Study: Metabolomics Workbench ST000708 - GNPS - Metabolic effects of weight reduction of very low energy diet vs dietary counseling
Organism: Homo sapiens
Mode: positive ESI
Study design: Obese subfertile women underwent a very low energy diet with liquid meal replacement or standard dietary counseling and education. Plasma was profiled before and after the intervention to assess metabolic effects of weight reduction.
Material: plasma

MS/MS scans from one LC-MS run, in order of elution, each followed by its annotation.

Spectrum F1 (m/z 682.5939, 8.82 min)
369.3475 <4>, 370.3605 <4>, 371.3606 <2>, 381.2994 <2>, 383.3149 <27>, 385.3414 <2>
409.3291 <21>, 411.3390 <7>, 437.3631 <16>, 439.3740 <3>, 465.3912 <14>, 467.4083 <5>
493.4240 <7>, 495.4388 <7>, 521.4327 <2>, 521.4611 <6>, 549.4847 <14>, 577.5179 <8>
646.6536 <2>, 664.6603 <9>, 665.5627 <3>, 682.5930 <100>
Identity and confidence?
triacylglycerol; TG 38:1; C41H76O6; [M+NH4]+.
Peak formulas, by exact mass: 370.3605 = C27H46+• | 381.2994 = C23H41O4+ | 383.3149 = C23H43O4+ | 409.3291 = C25H45O4+ | 437.3631 = C27H49O4+ | 465.3912 = C29H53O4+ | 467.4083 = C29H55O4+ | 493.4240 = C31H57O4+ | 495.4388 = C31H59O4+ | 549.4847 = C35H65O4+ | 577.5179 = C37H69O4+ | 682.5930 = C41H80NO6+ precursor

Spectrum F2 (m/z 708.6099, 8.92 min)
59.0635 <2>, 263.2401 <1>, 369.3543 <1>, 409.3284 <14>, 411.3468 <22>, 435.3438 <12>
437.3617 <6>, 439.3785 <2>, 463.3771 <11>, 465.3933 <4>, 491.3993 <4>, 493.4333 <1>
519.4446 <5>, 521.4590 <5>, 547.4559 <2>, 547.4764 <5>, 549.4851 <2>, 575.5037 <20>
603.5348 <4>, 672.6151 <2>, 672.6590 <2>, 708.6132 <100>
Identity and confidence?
Ion formula C43H82NO6+; adduct and structure open.
Peak formulas, by exact mass: 409.3284 = C25H45O4+ | 411.3468 = C25H47O4+ | 435.3438 = C27H47O4+ | 437.3617 = C27H49O4+ | 439.3785 = C27H51O4+ | 463.3771 = C29H51O4+ | 465.3933 = C29H53O4+ | 491.3993 = C30H53NO4+• | 521.4590 = C33H61O4+ | 549.4851 = C35H65O4+ | 575.5037 = C37H67O4+ | 603.5348 = C39H71O4+ | 708.6132 = C43H82NO6+ precursor

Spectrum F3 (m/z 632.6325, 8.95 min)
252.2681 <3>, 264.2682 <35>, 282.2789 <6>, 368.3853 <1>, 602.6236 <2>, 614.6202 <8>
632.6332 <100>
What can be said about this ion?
Ion formula C42H82NO2+; adduct and structure open.
Peak formulas, by exact mass: 252.2681 = C17H34N+ | 264.2682 = C18H34N+ | 282.2789 = C18H36NO+ | 602.6236 = C41H80NO+ | 614.6202 = C42H80NO+ | 632.6332 = C42H82NO2+ precursor

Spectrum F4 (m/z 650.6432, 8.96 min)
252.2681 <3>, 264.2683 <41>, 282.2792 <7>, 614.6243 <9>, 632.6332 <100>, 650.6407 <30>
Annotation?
ceramide; Cer 18:1;O2/24:0; C42H83NO3; [M+H]+.
Peak formulas, by exact mass: 264.2683 = C18H34N+ | 282.2792 = C18H36NO+ | 614.6243 = C42H80NO+ | 632.6332 = C42H82NO2+ | 650.6407 = C42H84NO3+ precursor

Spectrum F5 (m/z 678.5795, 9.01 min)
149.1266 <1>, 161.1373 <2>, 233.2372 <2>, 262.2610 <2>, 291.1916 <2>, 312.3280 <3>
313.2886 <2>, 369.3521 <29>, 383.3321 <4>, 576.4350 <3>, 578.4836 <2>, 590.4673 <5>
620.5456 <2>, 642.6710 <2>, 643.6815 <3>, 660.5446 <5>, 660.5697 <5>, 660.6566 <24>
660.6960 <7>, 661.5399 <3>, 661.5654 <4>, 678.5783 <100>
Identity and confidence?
Ion formula C45H76NO3+; adduct and structure open. Another ion of the same compound would help confirm this.
Peak formulas, by exact mass: 312.3280 = C20H42NO+ | 313.2886 = C23H37+ | 369.3521 = C27H45+ | 383.3321 = C27H43O+ | 590.4673 = C40H62O3+• | 660.5446 = C45H72O3+• | 660.5697 = C45H74NO2+ | 678.5783 = C45H76NO3+ precursor

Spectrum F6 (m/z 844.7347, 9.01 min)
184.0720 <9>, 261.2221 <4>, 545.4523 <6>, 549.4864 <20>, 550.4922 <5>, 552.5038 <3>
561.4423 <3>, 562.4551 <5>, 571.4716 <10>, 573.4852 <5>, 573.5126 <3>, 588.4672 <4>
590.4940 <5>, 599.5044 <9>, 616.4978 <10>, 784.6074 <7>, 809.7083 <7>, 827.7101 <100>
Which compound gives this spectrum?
Lipid: TG 50:4 (C53H94O6, [M+NH4]+).
Peak formulas, by exact mass: 549.4864 = C35H65O4+ | 571.4716 = C37H63O4+ | 573.4852 = C37H65O4+ | 599.5044 = C39H67O4+ | 827.7101 = C53H95O6+

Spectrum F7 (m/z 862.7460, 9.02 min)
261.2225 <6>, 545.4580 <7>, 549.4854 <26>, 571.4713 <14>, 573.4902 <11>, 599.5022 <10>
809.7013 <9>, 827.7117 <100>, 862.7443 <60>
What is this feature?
C53H100NO7+; most likely C53H96O7 as [M+NH4]+. No structure assigned.
Peak formulas, by exact mass: 261.2225 = C18H29O+ | 545.4580 = C35H61O4+ | 549.4854 = C35H65O4+ | 573.4902 = C37H65O4+ | 809.7013 = C53H93O5+ | 827.7117 = C53H95O6+ | 862.7443 = C53H100NO7+ precursor

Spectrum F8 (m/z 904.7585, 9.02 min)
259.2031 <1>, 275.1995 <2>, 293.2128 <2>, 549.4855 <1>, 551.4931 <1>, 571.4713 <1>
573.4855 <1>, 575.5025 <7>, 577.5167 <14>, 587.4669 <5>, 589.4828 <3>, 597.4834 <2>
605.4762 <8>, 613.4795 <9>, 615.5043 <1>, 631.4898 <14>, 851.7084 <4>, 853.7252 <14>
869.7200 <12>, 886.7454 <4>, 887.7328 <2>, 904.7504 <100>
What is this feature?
Formula only (level 4): ion C55H102NO8+; adduct uncertain.
Peak formulas, by exact mass: 275.1995 = C18H27O2+ | 293.2128 = C18H29O3+ | 549.4855 = C35H65O4+ | 571.4713 = C37H63O4+ | 573.4855 = C37H65O4+ | 575.5025 = C37H67O4+ | 577.5167 = C37H69O4+ | 587.4669 = C37H63O5+ | 589.4828 = C37H65O5+ | 605.4762 = C37H65O6+ | 631.4898 = C39H67O6+ | 851.7084 = C55H95O6+ | 869.7200 = C55H97O7+ | 886.7454 = C55H100NO7+ | 887.7328 = C55H99O8+ | 904.7504 = C55H102NO8+ precursor

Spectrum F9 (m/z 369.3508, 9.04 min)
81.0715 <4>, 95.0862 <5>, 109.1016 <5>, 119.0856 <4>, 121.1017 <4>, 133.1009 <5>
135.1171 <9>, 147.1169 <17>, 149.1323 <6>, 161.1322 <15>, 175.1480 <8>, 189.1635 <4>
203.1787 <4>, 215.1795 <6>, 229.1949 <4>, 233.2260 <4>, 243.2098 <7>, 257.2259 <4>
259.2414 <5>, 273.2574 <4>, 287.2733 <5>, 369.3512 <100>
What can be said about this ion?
Ion formula C27H45+; adduct and structure open. Likely class: Steroids and steroid derivatives.
Peak formulas, by exact mass: 95.0862 = C7H11+ | 109.1016 = C8H13+ | 119.0856 = C9H11+ | 121.1017 = C9H13+ | 133.1009 = C10H13+ | 135.1171 = C10H15+ | 147.1169 = C11H15+ | 149.1323 = C11H17+ | 161.1322 = C12H17+ | 175.1480 = C13H19+ | 189.1635 = C14H21+ | 203.1787 = C15H23+ | 215.1795 = C16H23+ | 229.1949 = C17H25+ | 233.2260 = C17H29+ | 243.2098 = C18H27+ | 257.2259 = C19H29+ | 259.2414 = C19H31+ | 273.2574 = C20H33+ | 287.2733 = C21H35+ | 369.3512 = C27H45+ precursor

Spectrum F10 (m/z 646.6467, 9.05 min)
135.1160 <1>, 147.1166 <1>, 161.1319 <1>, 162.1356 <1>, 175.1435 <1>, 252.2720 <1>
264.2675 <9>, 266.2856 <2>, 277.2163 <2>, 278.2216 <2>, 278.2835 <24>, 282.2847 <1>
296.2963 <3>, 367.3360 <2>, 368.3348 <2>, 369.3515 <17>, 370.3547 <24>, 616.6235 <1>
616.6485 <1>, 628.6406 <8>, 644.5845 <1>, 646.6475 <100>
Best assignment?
Ion formula C43H84NO2+; adduct and structure open.
Peak formulas, by exact mass: 264.2675 = C18H34N+ | 266.2856 = C18H36N+ | 277.2163 = C18H29O2+ | 278.2835 = C19H36N+ | 296.2963 = C19H38NO+ | 628.6406 = C43H82NO+ | 646.6475 = C43H84NO2+ precursor

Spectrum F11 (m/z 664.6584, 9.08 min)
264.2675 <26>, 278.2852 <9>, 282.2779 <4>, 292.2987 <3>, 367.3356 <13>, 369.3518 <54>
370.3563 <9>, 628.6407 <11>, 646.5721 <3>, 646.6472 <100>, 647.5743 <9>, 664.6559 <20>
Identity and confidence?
[M+H]+ of Cer 43:1;O2, C43H85NO3.
Peak formulas, by exact mass: 264.2675 = C18H34N+ | 278.2852 = C19H36N+ | 628.6407 = C43H82NO+ | 646.6472 = C43H84NO2+ | 664.6559 = C43H86NO3+ precursor

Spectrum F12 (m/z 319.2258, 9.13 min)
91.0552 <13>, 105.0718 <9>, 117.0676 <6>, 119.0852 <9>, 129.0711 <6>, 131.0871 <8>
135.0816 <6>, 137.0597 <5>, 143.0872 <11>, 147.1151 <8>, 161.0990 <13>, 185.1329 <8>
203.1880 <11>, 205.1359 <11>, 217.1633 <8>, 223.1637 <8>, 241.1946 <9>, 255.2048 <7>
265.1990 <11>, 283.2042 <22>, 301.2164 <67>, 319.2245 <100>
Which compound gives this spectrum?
Ion formula C20H31O3+; adduct and structure open.
Peak formulas, by exact mass: 91.0552 = C7H7+ | 119.0852 = C9H11+ | 137.0597 = C8H9O2+ | 185.1329 = C14H17+ | 241.1946 = C18H25+ | 283.2042 = C20H27O+ | 301.2164 = C20H29O2+ | 319.2245 = C20H31O3+ precursor
